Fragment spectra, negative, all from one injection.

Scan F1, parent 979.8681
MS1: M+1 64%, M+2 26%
m/z 445.427: 6 [C27H57O4-]; 489.430: 100 [C32H57O3-]; 489.479: 6; 490.432: 32
Annotation?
The ion is C64H115O6-. Likely class: Pyrans. This ion alone may not settle the call. Estimated probability 0.98. Retention time: 5.5 min. CE 20.

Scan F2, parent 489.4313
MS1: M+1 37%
m/z 445.443: 100 [C31H57O- loss of CO2]; 446.447: 40; 447.426: 30; 448.427: 11; 489.433: 31 [C32H57O3- precursor]
Which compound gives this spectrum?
C32H57O3-; most likely C32H58O3 as [M-H]-. No structure assigned. Likely class: Pyrans. Estimated probability 1.00. Retention time: 5.5 min. CE 20.
Structure candidates for C32H58O3 [M-H]-, most likely first: CCCCCCCCCCCCCCCCCCCCCCCCCCCc1cc(O)cc(=O)o1 (in silico) 0.15 | isotenuifolide, C=C1OC(=O)C(=CCCCCCCCCCCCCCCCCCCCCCCCCCC)C1O 0.03 | other 0.82

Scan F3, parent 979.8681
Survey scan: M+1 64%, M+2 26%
m/z 314.954: 3; 450.383: 10; 489.436: 100 [C32H57O3-]; 489.488: 6; 490.446: 40; 491.433: 6 [C28H59O6-]; 910.637: 2
What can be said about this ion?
C64H115O6-; most likely C32H58O3 as [2M-H]-. No structure assigned. Likely class: Pyrans. This ion alone may not settle the call. Estimated probability 0.93. Retention time: 5.6 min. CE 20.

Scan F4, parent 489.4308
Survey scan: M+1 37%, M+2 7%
m/z 445.441: 100 [C31H57O- loss of CO2]; 446.445: 40; 447.422: 33 [C30H55O2- loss of C2H2O]; 448.426: 9; 489.429: 29 [C32H57O3- precursor]
What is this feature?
C32H57O3-; most likely C32H58O3 as [M-H]-. No structure assigned. Likely class: Pyrans. Estimated probability 1.00. Retention time: 5.6 min. CE 20.
Structure candidates for C32H58O3 [M-H]-, most likely first: CCCCCCCCCCCCCCCCCCCCCCCCCCCc1cc(O)cc(=O)o1 (in silico) 0.15 | isotenuifolide, C=C1OC(=O)C(=CCCCCCCCCCCCCCCCCCCCCCCCCCC)C1O 0.03 | other 0.82

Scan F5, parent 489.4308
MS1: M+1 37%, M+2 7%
m/z 445.441: 100 [C31H57O- loss of CO2]; 446.444: 41; 447.422: 24 [C30H55O2- loss of C2H2O]; 448.427: 8; 489.430: 30 [C32H57O3- precursor]
What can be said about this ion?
C32H57O3-; most likely C32H58O3 as [M-H]-. No structure assigned. Likely class: Pyrans. Estimated probability 1.00. Retention time: 5.6 min. CE 20.
Structure candidates for C32H58O3 [M-H]-, most likely first: CCCCCCCCCCCCCCCCCCCCCCCCCCCc1cc(O)cc(=O)o1 (in silico) 0.15 | isotenuifolide, C=C1OC(=O)C(=CCCCCCCCCCCCCCCCCCCCCCCCCCC)C1O 0.03 | other 0.82

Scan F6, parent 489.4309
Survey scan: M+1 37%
m/z 445.441: 100 [C31H57O- loss of CO2]; 446.444: 39; 447.422: 27 [C30H55O2- loss of C2H2O]; 447.447: 7; 448.425: 6; 489.430: 32 [C32H57O3- precursor]
What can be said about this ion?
C32H57O3-; most likely C32H58O3 as [M-H]-. No structure assigned. Likely class: Pyrans. Estimated probability 1.00. Retention time: 5.6 min. CE 20.
Structure candidates for C32H58O3 [M-H]-, most likely first: CCCCCCCCCCCCCCCCCCCCCCCCCCCc1cc(O)cc(=O)o1 (in silico) 0.15 | isotenuifolide, C=C1OC(=O)C(=CCCCCCCCCCCCCCCCCCCCCCCCCCC)C1O 0.03 | other 0.82

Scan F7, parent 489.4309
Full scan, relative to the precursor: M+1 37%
m/z 405.411: 2; 445.442: 100 [C31H57O- loss of CO2]; 446.442: 40; 447.424: 32 [C30H55O2- loss of C2H2O]; 447.480: 2; 448.428: 8; 489.434: 33 [C32H57O3- precursor]
Best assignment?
C32H57O3-; most likely C32H58O3 as [M-H]-. No structure assigned. Likely class: Pyrans. Estimated probability 1.00. Retention time: 5.6 min. CE 20.
Structure candidates for C32H58O3 [M-H]-, most likely first: CCCCCCCCCCCCCCCCCCCCCCCCCCCc1cc(O)cc(=O)o1 (in silico) 0.15 | isotenuifolide, C=C1OC(=O)C(=CCCCCCCCCCCCCCCCCCCCCCCCCCC)C1O 0.03 | other 0.82

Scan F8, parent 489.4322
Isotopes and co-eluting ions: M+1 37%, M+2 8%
m/z 445.443: 100 [C31H57O- loss of CO2]; 446.445: 42; 447.422: 25 [C30H55O2- loss of C2H2O]; 448.427: 9; 489.432: 24 [C32H57O3- precursor]
Which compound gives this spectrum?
C32H57O3-; most likely C32H58O3 as [M-H]-. No structure assigned. Likely class: Pyrans. Estimated probability 1.00. Retention time: 5.6 min. CE 20.
Structure candidates for C32H58O3 [M-H]-, most likely first: CCCCCCCCCCCCCCCCCCCCCCCCCCCc1cc(O)cc(=O)o1 (in silico) 0.15 | isotenuifolide, C=C1OC(=O)C(=CCCCCCCCCCCCCCCCCCCCCCCCCCC)C1O 0.03 | other 0.82

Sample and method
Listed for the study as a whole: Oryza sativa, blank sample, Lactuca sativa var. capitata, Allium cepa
MS platform: Waters Xevo G2 Q-Tof
Run details: organism: Actinidia deliciosa; tissue: pericarp
Title: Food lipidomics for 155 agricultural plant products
